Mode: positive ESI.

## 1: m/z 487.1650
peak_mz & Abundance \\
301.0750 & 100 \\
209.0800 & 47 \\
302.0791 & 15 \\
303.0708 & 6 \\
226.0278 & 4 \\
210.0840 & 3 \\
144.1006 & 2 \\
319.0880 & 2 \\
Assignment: No confident match or formula. It comes off at 2.7 min.

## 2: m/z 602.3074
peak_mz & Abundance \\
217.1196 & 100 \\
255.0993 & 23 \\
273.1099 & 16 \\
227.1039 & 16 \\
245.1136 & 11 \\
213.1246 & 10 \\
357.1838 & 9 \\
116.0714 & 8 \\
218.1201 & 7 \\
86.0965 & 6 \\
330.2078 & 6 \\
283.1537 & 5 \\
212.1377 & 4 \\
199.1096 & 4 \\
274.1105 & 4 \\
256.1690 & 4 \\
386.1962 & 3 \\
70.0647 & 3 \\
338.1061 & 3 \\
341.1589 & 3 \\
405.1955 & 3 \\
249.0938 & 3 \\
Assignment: Likely formula C26H43N5O11 ([M+H]+, ion C26H44N5O11+). Likely class: Polypeptides. It comes off at 2.8 min.
Fragment ions: 86.0965 C5H12N+; 116.0714 C5H10NO2+; 213.1246 C10H17N2O3+; 217.1196 C9H17N2O4+; 227.1039 C10H15N2O4+; 245.1136 C10H17N2O5+; 330.2078 C20H28NO3+; 357.1838 C13H29N2O9+

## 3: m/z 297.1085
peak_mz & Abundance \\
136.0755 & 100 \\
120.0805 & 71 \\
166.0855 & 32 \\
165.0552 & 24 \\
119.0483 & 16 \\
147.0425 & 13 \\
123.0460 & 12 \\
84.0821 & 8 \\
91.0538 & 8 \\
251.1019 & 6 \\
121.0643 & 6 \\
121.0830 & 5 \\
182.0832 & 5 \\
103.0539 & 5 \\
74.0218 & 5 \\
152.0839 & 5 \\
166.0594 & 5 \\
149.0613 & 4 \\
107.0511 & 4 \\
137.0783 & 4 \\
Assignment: Likely formula C13H16N2O6 ([M+H]+, ion C13H17N2O6+). It comes off at 0.5 min.
Ranked candidates for C13H16N2O6 [M+H]+: NC(CC(=O)NC(Cc1ccc(O)cc1)C(=O)O)C(=O)O: 0.06; Aspartyltyrosine, NC(CC(=O)O)C(=O)NC(Cc1ccc(O)cc1)C(=O)O: 0.06; something else: 0.88
Fragment ions: 84.0821 C5H10N+; 91.0538 C7H7+; 103.0539 C8H7+; 107.0511 C7H7O+; 119.0483 C8H7O+; 120.0805 C8H10N+; 121.0643 C8H9O+; 123.0460 C7H7O2+; 136.0755 C8H10NO+; 147.0425 C9H7O2+; 149.0613 C9H9O2+; 165.0552 C9H9O3+; 166.0855 C9H12NO2+; 182.0832 C9H12NO3+; 251.1019 C12H15N2O4+ loss of CH2O2

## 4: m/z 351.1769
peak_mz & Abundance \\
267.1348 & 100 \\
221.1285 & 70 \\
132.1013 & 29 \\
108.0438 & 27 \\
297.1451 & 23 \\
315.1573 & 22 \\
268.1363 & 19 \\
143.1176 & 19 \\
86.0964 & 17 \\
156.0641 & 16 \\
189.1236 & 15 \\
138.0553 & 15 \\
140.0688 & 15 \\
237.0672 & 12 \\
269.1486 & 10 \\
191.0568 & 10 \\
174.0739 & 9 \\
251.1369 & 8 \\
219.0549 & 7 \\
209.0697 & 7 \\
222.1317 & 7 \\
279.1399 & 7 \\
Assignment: Likely formula C14H26N2O8 ([M+H]+, ion C14H27N2O8+). Likely class: Carboxylic acids and derivatives. It comes off at 0.7 min.
Fragment ions: 86.0964 C5H12N+; 108.0438 C6H6NO+; 132.1013 C6H14NO2+; 138.0553 C7H8NO2+; 143.1176 C7H15N2O+; 156.0641 C7H10NO3+; 189.1236 C8H17N2O3+; 191.0568 C7H11O6+; 221.1285 C12H17N2O2+; 267.1348 C13H19N2O4+ loss of CH8O4; 269.1486 C13H21N2O4+ loss of CH6O4; 297.1451 C14H21N2O5+ loss of 3 H2O; 315.1573 C14H23N2O6+ loss of 2 H2O

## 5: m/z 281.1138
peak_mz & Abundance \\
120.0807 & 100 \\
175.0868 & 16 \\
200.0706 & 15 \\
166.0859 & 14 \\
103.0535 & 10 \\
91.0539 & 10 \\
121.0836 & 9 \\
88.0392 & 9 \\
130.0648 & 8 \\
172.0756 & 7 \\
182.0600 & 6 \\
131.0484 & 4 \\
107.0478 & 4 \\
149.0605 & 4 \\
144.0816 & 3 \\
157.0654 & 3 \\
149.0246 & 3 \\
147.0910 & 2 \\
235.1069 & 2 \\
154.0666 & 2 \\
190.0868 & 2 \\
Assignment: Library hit: Asp-Phe; C13H16N2O5; [M+H]+; NC(CC(=O)O)C(O)=NC(Cc1ccccc1)C(=O)O. Compound class: Carboxylic acids and derivatives. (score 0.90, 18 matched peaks). It comes off at 1.0 min.
Fragment ions: 88.0392 C3H6NO2+; 91.0539 C7H7+ benzyl/tropylium; 103.0535 C8H7+; 107.0478 C7H7O+; 120.0807 C8H10N+ phenylalanine immonium; 130.0648 C9H8N+; 131.0484 C9H7O+; 144.0816 C10H10N+; 149.0605 C9H9O2+; 157.0654 C11H9O+; 166.0859 C9H12NO2+; 172.0756 C11H10NO+; 175.0868 C10H11N2O+; 182.0600 C12H8NO+ loss of CH9NO4; 190.0868 C11H12NO2+ loss of C2H5NO3; 200.0706 C12H10NO2+ loss of CH7NO3; 235.1069 C12H15N2O3+ loss of CH2O2

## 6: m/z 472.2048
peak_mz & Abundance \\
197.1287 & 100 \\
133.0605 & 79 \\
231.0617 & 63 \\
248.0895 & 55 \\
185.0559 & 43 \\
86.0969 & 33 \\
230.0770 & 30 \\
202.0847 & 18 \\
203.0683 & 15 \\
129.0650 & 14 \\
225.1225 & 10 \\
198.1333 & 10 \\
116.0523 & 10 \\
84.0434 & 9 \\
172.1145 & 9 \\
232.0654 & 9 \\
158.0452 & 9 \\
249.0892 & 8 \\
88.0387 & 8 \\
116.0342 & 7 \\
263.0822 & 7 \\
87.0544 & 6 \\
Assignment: Likely formula C19H29N5O9 ([M+H]+, ion C19H30N5O9+). It comes off at 1.1 min.
Fragment ions: 84.0434 C4H6NO+; 86.0969 C5H12N+; 87.0544 C3H7N2O+; 88.0387 C3H6NO2+; 116.0342 C4H6NO3+; 129.0650 C5H9N2O2+; 133.0605 C4H9N2O3+; 185.0559 C7H9N2O4+; 197.1287 C10H17N2O2+; 225.1225 C11H17N2O3+; 230.0770 C8H12N3O5+; 231.0617 C8H11N2O6+

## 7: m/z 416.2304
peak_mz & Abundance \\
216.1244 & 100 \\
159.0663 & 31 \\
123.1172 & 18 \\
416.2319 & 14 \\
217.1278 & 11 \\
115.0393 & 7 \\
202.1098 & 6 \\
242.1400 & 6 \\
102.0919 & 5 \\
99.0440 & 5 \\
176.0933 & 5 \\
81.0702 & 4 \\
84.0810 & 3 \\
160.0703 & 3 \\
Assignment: Likely formula C20H33NO8 ([M+H]+, ion C20H34NO8+). It comes off at 2.9 min.
Ranked candidates for C20H33NO8 [M+H]+: COC(=O)CCC(=O)OCCN1C(C)(C)CC(OC(=O)CCC(=O)O)CC1(C)C (in silico): 0.17; something else: 0.83
Fragment ions: 99.0440 C5H7O2+; 102.0919 C5H12NO+; 115.0393 C5H7O3+; 123.1172 C9H15+; 159.0663 C7H11O4+; 176.0933 C7H14NO4+; 202.1098 C9H16NO4+; 216.1244 C10H18NO4+; 242.1400 C12H20NO4+; 416.2319 precursor

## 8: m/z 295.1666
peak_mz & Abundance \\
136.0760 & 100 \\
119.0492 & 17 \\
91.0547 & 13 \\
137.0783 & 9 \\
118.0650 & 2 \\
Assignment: [M+H]+ of C15H22N2O4: H-Tyr-Leu-OH, CC(C)CC(NC(=O)C(N)Cc1ccc(O)cc1)C(=O)O, or an isomer much like it. It comes off at 2.1 min.
Ranked candidates for C15H22N2O4 [M+H]+: H-Tyr-Leu-OH, CC(C)CC(NC(=O)C(N)Cc1ccc(O)cc1)C(=O)O: 0.41; H-Tyr-Ile-OH, CCC(C)C(NC(=O)C(N)Cc1ccc(O)cc1)C(=O)O: 0.09; something else: 0.50
Fragment ions: 91.0547 C7H7+; 119.0492 C8H7O+; 136.0760 C8H10NO+

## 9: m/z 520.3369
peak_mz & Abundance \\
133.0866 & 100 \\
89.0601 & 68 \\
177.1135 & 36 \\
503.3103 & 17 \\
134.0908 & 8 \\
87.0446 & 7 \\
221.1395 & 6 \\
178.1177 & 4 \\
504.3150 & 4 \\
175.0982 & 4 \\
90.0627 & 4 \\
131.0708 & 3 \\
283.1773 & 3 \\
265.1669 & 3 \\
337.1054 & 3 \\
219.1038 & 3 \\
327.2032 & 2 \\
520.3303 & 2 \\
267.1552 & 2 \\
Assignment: [M+NH4]+ of undecaethylene glycol (C22H46O12); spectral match. OCCOCCOCCOCCOCCOCCOCCOCCOCCOCCOCCO. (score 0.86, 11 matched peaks). It comes off at 3.2 min.
Fragment ions: 87.0446 C4H7O2+; 89.0601 C4H9O2+; 131.0708 C6H11O3+; 133.0866 C6H13O3+; 175.0982 C8H15O4+; 177.1135 C8H17O4+; 221.1395 C10H21O5+; 503.3103 C22H47O12+ loss of NH3; 520.3303 precursor

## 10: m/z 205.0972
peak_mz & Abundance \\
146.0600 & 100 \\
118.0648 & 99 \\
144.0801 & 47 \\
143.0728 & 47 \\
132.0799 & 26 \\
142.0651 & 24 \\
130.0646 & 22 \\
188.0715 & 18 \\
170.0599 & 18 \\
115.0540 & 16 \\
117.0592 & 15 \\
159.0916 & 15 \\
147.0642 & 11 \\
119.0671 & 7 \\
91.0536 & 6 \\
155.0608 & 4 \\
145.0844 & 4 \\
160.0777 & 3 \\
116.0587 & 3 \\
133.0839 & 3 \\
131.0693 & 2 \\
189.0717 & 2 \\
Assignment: Level 2: Tryptophan | C11H12N2O2 | [M+H]+ | [nH]1cc(CC(N)C(=O)O)c2ccccc12. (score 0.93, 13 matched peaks). It comes off at 0.9 min.
Fragment ions: 91.0536 C7H7+; 115.0540 C9H7+ loss of C2H6N2O2; 118.0648 C8H8N+ loss of C3H5NO2; 130.0646 C9H8N+ indolylmethyl (quinolinium); 132.0799 C9H10N+ loss of C2H3NO2; 142.0651 C10H8N+ loss of CH5NO2; 144.0801 C10H10N+ loss of CH3NO2; 146.0600 C9H8NO+ loss of C2H5NO; 159.0916 C10H11N2+ tryptophan immonium; 170.0599 C11H8NO+ loss of H2O + NH3; 188.0715 C11H10NO2+ loss of NH3

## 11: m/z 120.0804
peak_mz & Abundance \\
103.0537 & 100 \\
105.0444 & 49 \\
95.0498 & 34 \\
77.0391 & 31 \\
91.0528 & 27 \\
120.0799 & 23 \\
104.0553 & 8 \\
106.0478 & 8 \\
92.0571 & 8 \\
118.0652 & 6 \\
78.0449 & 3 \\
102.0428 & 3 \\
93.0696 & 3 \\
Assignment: Ion formula C8H10N+; adduct and structure open. Possibly formed in the source. It comes off at 0.5 min.
Fragment ions: 77.0391 C6H5+ loss of C2H5N; 91.0528 C7H7+ loss of CH3N; 103.0537 C8H7+ loss of NH3; 120.0799 precursor

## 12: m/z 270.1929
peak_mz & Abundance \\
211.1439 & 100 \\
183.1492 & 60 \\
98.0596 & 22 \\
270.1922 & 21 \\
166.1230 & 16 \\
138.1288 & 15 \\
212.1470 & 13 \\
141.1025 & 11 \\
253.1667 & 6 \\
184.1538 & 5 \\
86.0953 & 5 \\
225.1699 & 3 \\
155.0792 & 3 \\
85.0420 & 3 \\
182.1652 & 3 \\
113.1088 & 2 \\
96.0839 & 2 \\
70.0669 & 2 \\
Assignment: Likely formula C12H23N5O2 ([M+H]+, ion C12H24N5O2+). It comes off at 0.8 min.
Ranked candidates for C12H23N5O2 [M+H]+: cyclo(L-Leu-Arg), CC(C)CC1NC(=O)C(CCCNC(=N)N)NC1=O: 0.44; CCC(C)C1NC(=O)C(CCCNC(=N)N)NC1=O (in silico): 0.07; something else: 0.49
Fragment ions: 86.0953 C5H12N+; 98.0596 C5H8NO+; 138.1288 C9H16N+; 141.1025 C7H13N2O+; 166.1230 C10H16NO+; 183.1492 C10H19N2O+ loss of C2H5N3O; 211.1439 C11H19N2O2+ loss of CH5N3; 253.1667 C12H21N4O2+ loss of NH3; 270.1922 precursor

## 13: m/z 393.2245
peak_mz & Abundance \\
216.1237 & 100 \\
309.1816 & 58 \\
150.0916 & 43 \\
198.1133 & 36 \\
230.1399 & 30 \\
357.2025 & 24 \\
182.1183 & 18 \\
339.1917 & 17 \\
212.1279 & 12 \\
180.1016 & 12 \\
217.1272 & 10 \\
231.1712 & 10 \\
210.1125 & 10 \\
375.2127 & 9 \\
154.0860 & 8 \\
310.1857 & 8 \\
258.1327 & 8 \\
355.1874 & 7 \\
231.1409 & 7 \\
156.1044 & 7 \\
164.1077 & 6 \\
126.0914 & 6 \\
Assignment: Likely formula C17H32N2O8 ([M+H]+, ion C17H33N2O8+). Likely class: Carboxylic acids and derivatives. It comes off at 1.3 min.
Fragment ions: 126.0914 C7H12NO+; 150.0916 C9H12NO+; 154.0860 C8H12NO2+; 164.1077 C10H14NO+; 180.1016 C10H14NO2+; 182.1183 C10H16NO2+; 198.1133 C10H16NO3+; 210.1125 C11H16NO3+; 212.1279 C11H18NO3+; 216.1237 C10H18NO4+; 230.1399 C11H20NO4+; 231.1712 C11H23N2O3+; 258.1327 C12H20NO5+; 309.1816 C16H25N2O4+ loss of CH8O4; 339.1917 C17H27N2O5+ loss of 3 H2O; 357.2025 C17H29N2O6+ loss of 2 H2O; 375.2127 C17H31N2O7+ loss of H2O

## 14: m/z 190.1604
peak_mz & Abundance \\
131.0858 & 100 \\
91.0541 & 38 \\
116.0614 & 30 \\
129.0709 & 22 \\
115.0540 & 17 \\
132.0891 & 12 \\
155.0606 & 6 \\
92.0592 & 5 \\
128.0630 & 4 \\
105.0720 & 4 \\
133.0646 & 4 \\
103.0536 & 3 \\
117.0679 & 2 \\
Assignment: Ion formula C13H20N+; adduct and structure open. It comes off at 3.2 min.
Fragment ions: 91.0541 C7H7+ loss of C6H13N; 131.0858 C10H11+ loss of C3H9N

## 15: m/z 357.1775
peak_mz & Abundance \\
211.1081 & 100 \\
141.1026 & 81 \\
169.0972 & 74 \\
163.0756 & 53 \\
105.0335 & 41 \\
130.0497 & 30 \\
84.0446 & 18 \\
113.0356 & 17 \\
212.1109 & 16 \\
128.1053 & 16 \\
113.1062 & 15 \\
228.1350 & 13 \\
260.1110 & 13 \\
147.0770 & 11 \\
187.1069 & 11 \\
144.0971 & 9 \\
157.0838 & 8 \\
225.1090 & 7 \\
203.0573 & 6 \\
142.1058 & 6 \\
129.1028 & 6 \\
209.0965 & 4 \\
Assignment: Likely formula C15H24N4O6 ([M+H]+, ion C15H25N4O6+). Likely class: Carboxylic acids and derivatives. It comes off at 0.9 min.
Ranked candidates for C15H24N4O6 [M+H]+: CC(C)CC1NC(=O)C(CC(=O)NC(CCC(N)=O)C(=O)O)NC1=O (in silico): 0.15; something else: 0.85
Fragment ions: 84.0446 C4H6NO+; 105.0335 C7H5O+; 113.0356 C4H5N2O2+; 113.1062 C6H13N2+; 129.1028 C6H13N2O+; 130.0497 C5H8NO3+; 141.1026 C7H13N2O+; 147.0770 C5H11N2O3+; 163.0756 C10H11O2+; 169.0972 C8H13N2O2+; 187.1069 C8H15N2O3+; 203.0573 C8H11O6+; 211.1081 C10H15N2O3+; 225.1090 C7H17N2O6+; 228.1350 C10H18N3O3+; 260.1110 C11H18NO6+ loss of C4H7N3

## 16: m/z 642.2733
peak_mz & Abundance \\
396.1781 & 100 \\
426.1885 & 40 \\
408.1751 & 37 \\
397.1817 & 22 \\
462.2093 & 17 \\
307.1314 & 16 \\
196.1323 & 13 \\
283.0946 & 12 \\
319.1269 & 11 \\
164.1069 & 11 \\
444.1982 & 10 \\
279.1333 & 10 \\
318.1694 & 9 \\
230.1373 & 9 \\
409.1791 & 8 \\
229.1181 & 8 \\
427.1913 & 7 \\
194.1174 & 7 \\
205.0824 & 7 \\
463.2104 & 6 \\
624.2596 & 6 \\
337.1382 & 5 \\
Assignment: No annotation. It comes off at 0.7 min.

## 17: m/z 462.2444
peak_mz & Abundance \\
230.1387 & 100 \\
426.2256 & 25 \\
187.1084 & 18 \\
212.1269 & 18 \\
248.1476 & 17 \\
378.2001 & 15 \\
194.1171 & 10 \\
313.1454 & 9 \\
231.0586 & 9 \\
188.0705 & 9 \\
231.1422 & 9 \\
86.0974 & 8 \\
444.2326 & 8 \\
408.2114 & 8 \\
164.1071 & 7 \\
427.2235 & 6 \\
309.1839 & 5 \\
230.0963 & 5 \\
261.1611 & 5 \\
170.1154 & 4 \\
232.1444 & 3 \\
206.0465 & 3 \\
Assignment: Likely formula C20H35N3O9 ([M+H]+, ion C20H36N3O9+). Likely class: Carboxylic acids and derivatives. It comes off at 0.9 min.
Ranked candidates for C20H35N3O9 [M+H]+: CCC(C)C(NCC(=O)C(O)C(O)C(O)CO)C(=O)N1CCCC1C(=O)NC(C)C(=O)O (in silico): 0.09; CC(C)CC(NCC(=O)C(O)C(O)C(O)CO)C(=O)N1CCCC1C(=O)NC(C)C(=O)O (in silico): 0.09; something else: 0.82
Fragment ions: 86.0974 C5H12N+; 164.1071 C10H14NO+; 187.1084 C8H15N2O3+; 188.0705 C11H10NO2+; 194.1171 C11H16NO2+; 230.1387 C11H20NO4+; 248.1476 C11H22NO5+; 313.1454 C19H21O4+; 408.2114 C20H30N3O6+ loss of 3 H2O; 426.2256 C20H32N3O7+ loss of 2 H2O; 444.2326 C20H34N3O8+ loss of H2O

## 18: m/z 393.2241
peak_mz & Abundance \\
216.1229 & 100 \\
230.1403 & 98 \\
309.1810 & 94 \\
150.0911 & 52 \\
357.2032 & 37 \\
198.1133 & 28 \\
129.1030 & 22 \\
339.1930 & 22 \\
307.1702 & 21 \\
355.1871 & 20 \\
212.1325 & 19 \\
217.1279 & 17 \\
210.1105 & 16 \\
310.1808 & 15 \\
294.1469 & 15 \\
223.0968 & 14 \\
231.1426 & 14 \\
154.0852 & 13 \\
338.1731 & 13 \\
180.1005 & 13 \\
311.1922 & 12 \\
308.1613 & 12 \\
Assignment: Likely formula C17H32N2O8 ([M+H]+, ion C17H33N2O8+). Likely class: Carboxylic acids and derivatives. It comes off at 1.6 min.
Fragment ions: 129.1030 C6H13N2O+; 150.0911 C9H12NO+; 154.0852 C8H12NO2+; 180.1005 C10H14NO2+; 198.1133 C10H16NO3+; 216.1229 C10H18NO4+; 230.1403 C11H20NO4+; 309.1810 C16H25N2O4+ loss of CH8O4; 339.1930 C17H27N2O5+ loss of 3 H2O; 357.2032 C17H29N2O6+ loss of 2 H2O

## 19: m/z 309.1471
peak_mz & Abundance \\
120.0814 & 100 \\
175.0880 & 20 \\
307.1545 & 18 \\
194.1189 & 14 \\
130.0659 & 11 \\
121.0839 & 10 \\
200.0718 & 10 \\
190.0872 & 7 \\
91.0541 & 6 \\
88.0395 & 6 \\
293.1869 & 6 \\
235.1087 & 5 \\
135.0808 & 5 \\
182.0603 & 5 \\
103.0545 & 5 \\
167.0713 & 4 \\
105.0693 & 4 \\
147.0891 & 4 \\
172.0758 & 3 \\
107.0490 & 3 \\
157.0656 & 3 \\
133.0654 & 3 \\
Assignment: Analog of Aspartame (COC(=O)C(Cc1ccccc1)NC(=O)C(N)CC(=O)O); mass difference +14.0157, +CH2. (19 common, 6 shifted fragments) Ion C15H21N2O5+, neutral C15H20N2O5. The formula is firmer than the structure. It comes off at 3.3 min.
Fragment ions: 88.0395 C3H6NO2+; 91.0541 C7H7+; 103.0545 C8H7+; 105.0693 C8H9+; 120.0814 C8H10N+; 130.0659 C9H8N+; 135.0808 C9H11O+; 157.0656 C11H9O+; 172.0758 C11H10NO+; 175.0880 C10H11N2O+; 182.0603 C12H8NO+; 190.0872 C11H12NO2+; 194.1189 C11H16NO2+; 200.0718 C12H10NO2+; 235.1087 C12H15N2O3+ loss of C3H6O2

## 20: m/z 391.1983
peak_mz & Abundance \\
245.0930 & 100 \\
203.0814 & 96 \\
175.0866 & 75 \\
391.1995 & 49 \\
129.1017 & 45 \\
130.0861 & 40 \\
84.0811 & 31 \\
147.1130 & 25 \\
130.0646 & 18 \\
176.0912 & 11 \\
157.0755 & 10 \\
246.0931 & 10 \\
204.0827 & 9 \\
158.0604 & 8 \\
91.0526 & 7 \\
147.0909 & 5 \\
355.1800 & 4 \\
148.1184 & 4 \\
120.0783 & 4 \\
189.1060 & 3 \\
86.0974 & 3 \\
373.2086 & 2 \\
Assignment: Likely formula C19H26N4O5 ([M+H]+, ion C19H27N4O5+). Likely class: Carboxylic acids and derivatives. It comes off at 0.8 min.
Ranked candidates for C19H26N4O5 [M+H]+: NCCCCC(NC(=O)CC1NC(=O)C(Cc2ccccc2)NC1=O)C(=O)O (in silico): 0.19; something else: 0.81
Fragment ions: 84.0811 C5H10N+; 91.0526 C7H7+; 129.1017 C6H13N2O+; 130.0646 C9H8N+; 130.0861 C6H12NO2+; 147.0909 C9H11N2+; 147.1130 C6H15N2O2+; 157.0755 C10H9N2+; 158.0604 C10H8NO+; 175.0866 C10H11N2O+; 203.0814 C11H11N2O2+; 245.0930 C13H13N2O3+; 246.0931 C17H12NO+; 355.1800 C19H23N4O3+ loss of 2 H2O; 391.1995 precursor

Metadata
Organism: Homo sapiens
Acquired on: maXis
Preparation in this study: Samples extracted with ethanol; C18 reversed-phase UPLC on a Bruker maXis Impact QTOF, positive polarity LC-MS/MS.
Method: C18 RP-UPLC maXis Impact positive mode
Clinical group: healthy late preterm infant
Material: feces
